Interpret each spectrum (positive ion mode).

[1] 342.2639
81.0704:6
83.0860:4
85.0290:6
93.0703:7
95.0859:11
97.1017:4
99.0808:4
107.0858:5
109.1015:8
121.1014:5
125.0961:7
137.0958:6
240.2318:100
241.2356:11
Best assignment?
Ion formula C19H36NO4+; adduct and structure open. Eluted at 4.6 min.
Assigned peaks: m/z 240.2318 C15H30NO+ (loss of C4H6O3); m/z 137.0958 C9H13O+; m/z 109.1015 C8H13+; m/z 107.0858 C8H11+; m/z 99.0808 C6H11O+; m/z 97.1017 C7H13+; m/z 95.0859 C7H11+; m/z 93.0703 C7H9+; m/z 85.0290 C4H5O2+; m/z 83.0860 C6H11+; m/z 81.0704 C6H9+

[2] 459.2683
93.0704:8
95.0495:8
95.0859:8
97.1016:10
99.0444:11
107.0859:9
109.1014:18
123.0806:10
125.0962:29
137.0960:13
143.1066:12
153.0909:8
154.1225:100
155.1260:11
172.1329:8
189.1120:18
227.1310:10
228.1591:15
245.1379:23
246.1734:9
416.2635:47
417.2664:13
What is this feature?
Ion C22H39N2O8+, likely [M+H]+ of C22H38N2O8; structure open. Eluted at 3.5 min.
Assigned peaks: m/z 416.2635 C21H38NO7+ (loss of HNCO); m/z 245.1379 C12H21O5+; m/z 228.1591 C12H22NO3+; m/z 227.1310 C15H17NO+•; m/z 189.1120 C9H17O4+; m/z 172.1329 C9H18NO2+; m/z 154.1225 C9H16NO+; m/z 153.0909 C9H13O2+; m/z 143.1066 C8H15O2+; m/z 137.0960 C9H13O+; m/z 109.1014 C8H13+; m/z 107.0859 C8H11+; m/z 99.0444 C5H7O2+; m/z 97.1016 C7H13+; m/z 95.0859 C7H11+; m/z 95.0495 C6H7O+; m/z 93.0704 C7H9+

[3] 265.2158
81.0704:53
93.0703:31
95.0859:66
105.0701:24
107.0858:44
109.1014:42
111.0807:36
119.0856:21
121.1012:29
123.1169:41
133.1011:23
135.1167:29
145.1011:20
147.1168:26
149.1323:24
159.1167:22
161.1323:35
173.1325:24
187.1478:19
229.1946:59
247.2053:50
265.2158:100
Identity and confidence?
Ion formula C17H29O2+; adduct and structure open. Eluted at 4.7 min.
Assigned peaks: m/z 265.2158 C17H29O2+ (precursor); m/z 247.2053 C17H27O+ (loss of H2O); m/z 229.1946 C17H25+ (loss of 2 H2O); m/z 187.1478 C14H19+ (loss of C3H10O2); m/z 161.1323 C12H17+ (loss of C5H12O2); m/z 149.1323 C11H17+ (loss of C6H12O2); m/z 147.1168 C11H15+ (loss of C6H14O2); m/z 145.1011 C11H13+ (loss of C6H16O2); m/z 135.1167 C10H15+ (loss of C7H14O2); m/z 133.1011 C10H13+ (loss of C7H16O2); m/z 123.1169 C9H15+ (loss of C8H14O2); m/z 119.0856 C9H11+ (loss of C8H18O2); m/z 111.0807 C7H11O+ (loss of C10H18O); m/z 109.1014 C8H13+ (loss of C9H16O2); m/z 107.0858 C8H11+ (loss of C9H18O2); m/z 105.0701 C8H9+ (loss of C9H20O2); m/z 95.0859 C7H11+ (loss of C10H18O2); m/z 93.0703 C7H9+ (loss of C10H20O2); m/z 81.0704 C6H9+ (loss of C11H20O2)

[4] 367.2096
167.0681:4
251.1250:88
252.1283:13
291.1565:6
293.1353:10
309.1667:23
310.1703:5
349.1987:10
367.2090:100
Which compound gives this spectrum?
Ion formula C18H32NaO6+; adduct and structure open. This ion alone may not settle the call. Eluted at 3.0 min.
Assigned peaks: m/z 367.2090 C18H32NaO6+ (precursor); m/z 349.1987 C18H30NaO5+ (loss of H2O); m/z 309.1667 C15H26NaO5+ (loss of C3H6O); m/z 293.1353 C14H22NaO5+ (loss of C4H10O); m/z 291.1565 C15H24NaO4+ (loss of C3H8O2); m/z 251.1250 C12H20NaO4+ (loss of C6H12O2); m/z 167.0681 C7H12NaO3+

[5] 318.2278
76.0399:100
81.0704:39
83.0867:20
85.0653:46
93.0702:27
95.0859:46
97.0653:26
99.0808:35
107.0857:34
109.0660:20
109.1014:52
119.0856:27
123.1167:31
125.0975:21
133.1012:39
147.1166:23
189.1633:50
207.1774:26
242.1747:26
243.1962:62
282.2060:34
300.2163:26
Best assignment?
Ion C16H32NO5+, likely [M+H]+ of C16H31NO5; structure open. Likely class: Carboxylic acids and derivatives. Eluted at 3.4 min.
Assigned peaks: m/z 300.2163 C16H30NO4+ (loss of H2O); m/z 282.2060 C16H28NO3+ (loss of 2 H2O); m/z 243.1962 C14H27O3+ (loss of C2H5NO2); m/z 242.1747 C13H24NO3+ (loss of C3H8O2); m/z 189.1633 C14H21+ (loss of C2H11NO5); m/z 147.1166 C11H15+ (loss of C5H17NO5); m/z 133.1012 C10H13+ (loss of C6H19NO5); m/z 123.1167 C9H15+ (loss of C7H17NO5); m/z 119.0856 C9H11+ (loss of C7H21NO5); m/z 109.1014 C8H13+; m/z 107.0857 C8H11+; m/z 99.0808 C6H11O+; m/z 97.0653 C6H9O+; m/z 95.0859 C7H11+; m/z 93.0702 C7H9+; m/z 85.0653 C5H9O+; m/z 81.0704 C6H9+; m/z 76.0399 C2H6NO2+

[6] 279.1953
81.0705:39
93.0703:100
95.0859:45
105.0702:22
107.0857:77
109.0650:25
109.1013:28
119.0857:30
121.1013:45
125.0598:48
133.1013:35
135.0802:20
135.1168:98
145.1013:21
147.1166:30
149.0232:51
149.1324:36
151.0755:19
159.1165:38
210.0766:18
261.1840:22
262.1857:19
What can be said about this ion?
Ion formula C17H27O3+; adduct and structure open. Eluted at 3.7 min.
Assigned peaks: m/z 261.1840 C17H25O2+ (loss of H2O); m/z 159.1165 C12H15+ (loss of C5H12O3); m/z 151.0755 C9H11O2+ (loss of C8H16O); m/z 149.1324 C11H17+ (loss of C6H10O3); m/z 147.1166 C11H15+ (loss of C6H12O3); m/z 145.1013 C11H13+ (loss of C6H14O3); m/z 135.1168 C10H15+ (loss of C7H12O3); m/z 135.0802 C9H11O+ (loss of C8H16O2); m/z 133.1013 C10H13+ (loss of C7H14O3); m/z 125.0598 C7H9O2+ (loss of C10H18O); m/z 119.0857 C9H11+ (loss of C8H16O3); m/z 109.1013 C8H13+ (loss of C9H14O3); m/z 109.0650 C7H9O+ (loss of C10H18O2); m/z 107.0857 C8H11+ (loss of C9H16O3); m/z 105.0702 C8H9+ (loss of C9H18O3); m/z 95.0859 C7H11+ (loss of C10H16O3); m/z 93.0703 C7H9+ (loss of C10H18O3); m/z 81.0705 C6H9+ (loss of C11H18O3)

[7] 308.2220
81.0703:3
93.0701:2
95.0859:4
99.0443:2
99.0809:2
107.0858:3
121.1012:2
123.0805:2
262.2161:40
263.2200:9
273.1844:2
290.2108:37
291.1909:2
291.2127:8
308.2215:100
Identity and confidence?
Ion formula C18H30NO3+; adduct and structure open. Eluted at 4.1 min.
Assigned peaks: m/z 308.2215 C18H30NO3+ (precursor); m/z 290.2108 C18H28NO2+ (loss of H2O); m/z 273.1844 C18H25O2+ (loss of H2O + NH3); m/z 262.2161 C17H28NO+ (loss of CH2O2); m/z 107.0858 C8H11+; m/z 99.0809 C6H11O+; m/z 99.0443 C5H7O2+; m/z 95.0859 C7H11+; m/z 93.0701 C7H9+; m/z 81.0703 C6H9+

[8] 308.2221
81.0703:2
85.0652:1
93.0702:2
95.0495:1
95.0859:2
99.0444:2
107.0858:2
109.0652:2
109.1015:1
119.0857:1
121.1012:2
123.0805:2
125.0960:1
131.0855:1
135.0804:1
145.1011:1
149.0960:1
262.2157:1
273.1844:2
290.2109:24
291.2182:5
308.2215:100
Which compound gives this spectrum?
Ion formula C18H30NO3+; adduct and structure open. Eluted at 3.4 min.
Assigned peaks: m/z 308.2215 C18H30NO3+ (precursor); m/z 291.2182 C18H29NO2+•; m/z 290.2109 C18H28NO2+ (loss of H2O); m/z 273.1844 C18H25O2+ (loss of H2O + NH3); m/z 262.2157 C17H28NO+ (loss of CH2O2); m/z 149.0960 C10H13O+ (loss of C8H17NO2); m/z 145.1011 C11H13+ (loss of C7H17NO3); m/z 135.0804 C9H11O+ (loss of C9H19NO2); m/z 131.0855 C10H11+ (loss of C8H19NO3); m/z 119.0857 C9H11+ (loss of C9H19NO3); m/z 109.1015 C8H13+ (loss of C10H17NO3); m/z 109.0652 C7H9O+ (loss of C11H21NO2); m/z 107.0858 C8H11+; m/z 99.0444 C5H7O2+; m/z 95.0859 C7H11+; m/z 95.0495 C6H7O+; m/z 93.0702 C7H9+; m/z 85.0652 C5H9O+; m/z 81.0703 C6H9+

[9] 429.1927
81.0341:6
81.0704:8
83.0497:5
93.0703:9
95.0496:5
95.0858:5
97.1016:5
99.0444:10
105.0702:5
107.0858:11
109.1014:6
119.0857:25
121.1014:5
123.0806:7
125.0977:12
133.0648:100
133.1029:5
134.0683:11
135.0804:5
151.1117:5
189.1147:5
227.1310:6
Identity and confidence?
Ion formula C24H29O7+; adduct and structure open. Eluted at 4.4 min.
Assigned peaks: m/z 151.1117 C10H15O+; m/z 135.0804 C9H11O+; m/z 133.0648 C9H9O+; m/z 119.0857 C9H11+; m/z 109.1014 C8H13+; m/z 107.0858 C8H11+; m/z 105.0702 C8H9+; m/z 99.0444 C5H7O2+; m/z 97.1016 C7H13+; m/z 95.0858 C7H11+; m/z 95.0496 C6H7O+; m/z 93.0703 C7H9+; m/z 83.0497 C5H7O+; m/z 81.0704 C6H9+; m/z 81.0341 C5H5O+

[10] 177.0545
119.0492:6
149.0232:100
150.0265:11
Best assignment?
Ion formula C10H9O3+; adduct and structure open. Possibly formed in the source. Eluted at 4.5 min.
Assigned peaks: m/z 149.0232 C8H5O3+ (loss of C2H4); m/z 119.0492 C8H7O+ (loss of C2H2O2)

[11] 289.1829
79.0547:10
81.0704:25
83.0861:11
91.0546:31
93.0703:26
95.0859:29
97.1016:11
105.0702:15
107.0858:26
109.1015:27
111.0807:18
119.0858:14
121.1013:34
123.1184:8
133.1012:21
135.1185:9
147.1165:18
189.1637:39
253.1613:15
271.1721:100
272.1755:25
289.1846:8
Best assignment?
Level 4: C15H29O3S+. Eluted at 4.2 min.
Assigned peaks: m/z 289.1846 C15H29O3S+ (precursor); m/z 271.1721 C15H27O2S+ (loss of H2O); m/z 253.1613 C15H25OS+ (loss of 2 H2O); m/z 189.1637 C14H21+ (loss of CH8O3S); m/z 147.1165 C11H15+ (loss of C4H14O3S); m/z 133.1012 C10H13+ (loss of C5H16O3S); m/z 119.0858 C9H11+ (loss of C6H18O3S); m/z 111.0807 C7H11O+ (loss of C8H18O2S); m/z 109.1015 C8H13+ (loss of C7H16O3S); m/z 107.0858 C8H11+ (loss of C7H18O3S); m/z 105.0702 C8H9+ (loss of C7H20O3S); m/z 97.1016 C7H13+ (loss of C8H16O3S); m/z 95.0859 C7H11+ (loss of C8H18O3S); m/z 93.0703 C7H9+ (loss of C8H20O3S); m/z 91.0546 C7H7+ (loss of C8H22O3S); m/z 83.0861 C6H11+; m/z 81.0704 C6H9+; m/z 79.0547 C6H7+

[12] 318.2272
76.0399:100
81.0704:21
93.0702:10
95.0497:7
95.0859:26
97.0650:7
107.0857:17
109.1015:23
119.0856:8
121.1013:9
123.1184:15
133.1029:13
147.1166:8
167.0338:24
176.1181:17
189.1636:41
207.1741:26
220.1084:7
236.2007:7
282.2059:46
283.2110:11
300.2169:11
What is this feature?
Ion C16H32NO5+, likely [M+H]+ of C16H31NO5; structure open. Eluted at 2.9 min.
Assigned peaks: m/z 300.2169 C16H30NO4+ (loss of H2O); m/z 282.2059 C16H28NO3+ (loss of 2 H2O); m/z 236.2007 C15H26NO+ (loss of CH6O4); m/z 207.1741 C14H23O+ (loss of C2H9NO4); m/z 189.1636 C14H21+ (loss of C2H11NO5); m/z 147.1166 C11H15+ (loss of C5H17NO5); m/z 119.0856 C9H11+ (loss of C7H21NO5); m/z 109.1015 C8H13+; m/z 107.0857 C8H11+; m/z 97.0650 C6H9O+; m/z 95.0859 C7H11+; m/z 95.0497 C6H7O+; m/z 93.0702 C7H9+; m/z 81.0704 C6H9+; m/z 76.0399 C2H6NO2+

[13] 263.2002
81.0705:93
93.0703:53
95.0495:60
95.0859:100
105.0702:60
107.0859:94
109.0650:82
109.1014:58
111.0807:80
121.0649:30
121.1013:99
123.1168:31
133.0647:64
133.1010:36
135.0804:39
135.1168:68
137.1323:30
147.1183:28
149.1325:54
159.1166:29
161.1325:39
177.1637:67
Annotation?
Ion formula C17H27O2+; adduct and structure open. Eluted at 4.5 min.
Assigned peaks: m/z 177.1637 C13H21+ (loss of C4H6O2); m/z 161.1325 C12H17+ (loss of C5H10O2); m/z 159.1166 C12H15+ (loss of C5H12O2); m/z 149.1325 C11H17+ (loss of C6H10O2); m/z 137.1323 C10H17+ (loss of C7H10O2); m/z 135.1168 C10H15+ (loss of C7H12O2); m/z 135.0804 C9H11O+ (loss of C8H16O); m/z 133.1010 C10H13+ (loss of C7H14O2); m/z 133.0647 C9H9O+ (loss of C8H18O); m/z 123.1168 C9H15+ (loss of C8H12O2); m/z 121.0649 C8H9O+ (loss of C9H18O); m/z 111.0807 C7H11O+ (loss of C10H16O); m/z 109.1014 C8H13+ (loss of C9H14O2); m/z 109.0650 C7H9O+ (loss of C10H18O); m/z 107.0859 C8H11+ (loss of C9H16O2); m/z 105.0702 C8H9+ (loss of C9H18O2); m/z 95.0859 C7H11+ (loss of C10H16O2); m/z 95.0495 C6H7O+ (loss of C11H20O); m/z 93.0703 C7H9+ (loss of C10H18O2); m/z 81.0705 C6H9+ (loss of C11H18O2)

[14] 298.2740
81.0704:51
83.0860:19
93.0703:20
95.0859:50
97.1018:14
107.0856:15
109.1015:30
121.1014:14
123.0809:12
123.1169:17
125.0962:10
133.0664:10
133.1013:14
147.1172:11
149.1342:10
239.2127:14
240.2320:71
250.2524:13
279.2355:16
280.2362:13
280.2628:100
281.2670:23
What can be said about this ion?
Ion formula C18H36NO2+; adduct and structure open. Eluted at 4.6 min.
Assigned peaks: m/z 280.2628 C18H34NO+ (loss of H2O); m/z 250.2524 C17H32N+ (loss of CH4O2); m/z 240.2320 C15H30NO+ (loss of C3H6O); m/z 147.1172 C11H15+ (loss of C7H21NO2); m/z 133.1013 C10H13+ (loss of C8H23NO2); m/z 123.1169 C9H15+ (loss of C9H21NO2); m/z 109.1015 C8H13+ (loss of C10H23NO2); m/z 107.0856 C8H11+ (loss of C10H25NO2); m/z 97.1018 C7H13+; m/z 95.0859 C7H11+; m/z 93.0703 C7H9+; m/z 83.0860 C6H11+; m/z 81.0704 C6H9+

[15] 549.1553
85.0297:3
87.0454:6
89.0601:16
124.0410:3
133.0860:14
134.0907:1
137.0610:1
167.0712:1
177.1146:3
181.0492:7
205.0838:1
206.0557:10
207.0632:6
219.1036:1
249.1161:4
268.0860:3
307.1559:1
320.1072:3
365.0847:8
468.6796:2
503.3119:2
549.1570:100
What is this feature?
Ion C24H30NaO13+, likely [M+Na]+ of C24H30O13; structure open. Eluted at 2.4 min.
Assigned peaks: m/z 549.1570 C24H30NaO13+ (precursor); m/z 365.0847 C15H18NaO9+ (loss of C9H12O4); m/z 207.0632 C9H12NaO4+; m/z 206.0557 C9H11NaO4+•; m/z 205.0838 C10H14NaO3+; m/z 181.0492 C9H9O4+; m/z 167.0712 C9H11O3+; m/z 133.0860 C6H13O3+; m/z 89.0601 C4H9O2+
Structure candidates for C24H30O13 [M+Na]+, most likely first: COc1cc(C(=O)OCC2OC(Oc3c(OC)cc(CO)cc3OC)C(O)C(O)C2O)cc(OC)c1O (in silico): 0.18; COc1cc(C(=O)OCC2OC(Oc3cc(OC)c(OC)c(OC)c3)C(O)C(O)C2O)cc(OC)c1O: 0.04; other: 0.78

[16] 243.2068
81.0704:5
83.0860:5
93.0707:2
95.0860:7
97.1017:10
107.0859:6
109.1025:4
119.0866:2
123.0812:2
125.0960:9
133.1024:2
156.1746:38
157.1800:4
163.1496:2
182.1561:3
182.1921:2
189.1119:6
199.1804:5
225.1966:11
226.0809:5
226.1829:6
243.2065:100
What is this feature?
Ion formula C13H27N2O2+; adduct and structure open. Eluted at 4.5 min.
Assigned peaks: m/z 243.2065 C13H27N2O2+ (precursor); m/z 225.1966 C13H25N2O+ (loss of H2O); m/z 199.1804 C11H23N2O+ (loss of C2H4O); m/z 156.1746 C10H22N+ (loss of C3H5NO2); m/z 107.0859 C8H11+ (loss of C5H16N2O2); m/z 97.1017 C7H13+ (loss of C6H14N2O2); m/z 95.0860 C7H11+ (loss of C6H16N2O2); m/z 93.0707 C7H9+ (loss of C6H18N2O2); m/z 83.0860 C6H11+ (loss of C7H16N2O2); m/z 81.0704 C6H9+ (loss of C7H18N2O2)

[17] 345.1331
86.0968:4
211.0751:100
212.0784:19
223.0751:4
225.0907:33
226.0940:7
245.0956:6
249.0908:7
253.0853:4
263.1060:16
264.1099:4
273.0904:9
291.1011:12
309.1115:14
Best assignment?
Ion C19H21O6+, likely [M+H]+ of C19H20O6; structure open. Eluted at 2.4 min.
Assigned peaks: m/z 309.1115 C19H17O4+ (loss of 2 H2O); m/z 291.1011 C19H15O3+ (loss of 3 H2O); m/z 273.0904 C19H13O2+ (loss of H8O4); m/z 263.1060 C18H15O2+ (loss of CH6O4); m/z 253.0853 C16H13O3+ (loss of C3H8O3); m/z 249.0908 C17H13O2+ (loss of C2H8O4); m/z 245.0956 C18H13O+ (loss of CH8O5); m/z 225.0907 C15H13O2+ (loss of C4H8O4); m/z 223.0751 C15H11O2+ (loss of C4H10O4); m/z 211.0751 C14H11O2+ (loss of C5H10O4)
Structure candidates for C19H20O6 [M+H]+, most likely first: carpinontriol B, O=C1CCc2ccc(O)c(c2)-c2cc(ccc2O)CC(O)C(O)C1O: 0.13; Carpinontriol A, O=C1CC(O)C(O)Cc2ccc(O)c(c2)-c2cc(ccc2O)CC1O: 0.11; O=C1CC(O)Cc2ccc(O)c(c2)-c2cc(ccc2O)CC(O)C1O: 0.04; other: 0.72

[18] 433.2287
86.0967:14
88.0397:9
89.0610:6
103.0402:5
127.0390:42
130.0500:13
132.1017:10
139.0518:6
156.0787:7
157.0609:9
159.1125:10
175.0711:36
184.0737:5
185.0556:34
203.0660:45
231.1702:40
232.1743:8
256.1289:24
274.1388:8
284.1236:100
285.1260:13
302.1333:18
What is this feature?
Ion C18H33N4O8+, likely [M+H]+ of C18H32N4O8; structure open. Eluted at 2.0 min.
Assigned peaks: m/z 284.1236 C12H18N3O5+ (loss of C6H15NO3); m/z 274.1388 C11H20N3O5+ (loss of C7H13NO3); m/z 256.1289 C11H18N3O4+ (loss of C7H15NO4); m/z 231.1702 C11H23N2O3+; m/z 203.0660 C7H11N2O5+; m/z 185.0556 C7H9N2O4+; m/z 175.0711 C6H11N2O4+; m/z 159.1125 C7H15N2O2+; m/z 157.0609 C6H9N2O3+; m/z 132.1017 C6H14NO2+; m/z 130.0500 C5H8NO3+; m/z 127.0390 C6H7O3+; m/z 88.0397 C3H6NO2+; m/z 86.0967 C5H12N+

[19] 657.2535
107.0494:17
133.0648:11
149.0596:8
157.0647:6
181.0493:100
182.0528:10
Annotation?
Ion formula C34H41O13+; adduct and structure open. Eluted at 3.4 min.
Assigned peaks: m/z 181.0493 C9H9O4+; m/z 157.0647 C11H9O+; m/z 149.0596 C9H9O2+; m/z 133.0648 C9H9O+; m/z 107.0494 C7H7O+

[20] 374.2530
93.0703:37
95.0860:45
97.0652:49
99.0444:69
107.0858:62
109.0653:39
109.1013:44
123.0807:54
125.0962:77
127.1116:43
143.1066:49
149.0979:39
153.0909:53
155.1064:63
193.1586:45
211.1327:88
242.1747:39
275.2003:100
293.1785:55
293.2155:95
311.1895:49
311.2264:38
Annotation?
Ion formula C19H36NO6+; adduct and structure open. Eluted at 3.1 min.
Assigned peaks: m/z 275.2003 C18H27O2+ (loss of CH9NO4); m/z 242.1747 C13H24NO3+ (loss of C6H12O3); m/z 211.1327 C12H19O3+ (loss of C7H17NO3); m/z 193.1586 C13H21O+ (loss of C6H15NO5); m/z 155.1064 C9H15O2+; m/z 153.0909 C9H13O2+; m/z 143.1066 C8H15O2+; m/z 127.1116 C8H15O+; m/z 109.1013 C8H13+; m/z 109.0653 C7H9O+; m/z 107.0858 C8H11+; m/z 99.0444 C5H7O2+; m/z 97.0652 C6H9O+; m/z 95.0860 C7H11+; m/z 93.0703 C7H9+

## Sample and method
Listed for the study as a whole: Homo sapiens, environmental samples
Instrument: Orbitrap (Q-Exactive)
Preparation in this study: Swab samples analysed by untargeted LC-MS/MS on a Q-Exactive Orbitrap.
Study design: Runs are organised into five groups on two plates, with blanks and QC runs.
Run details: material: swab
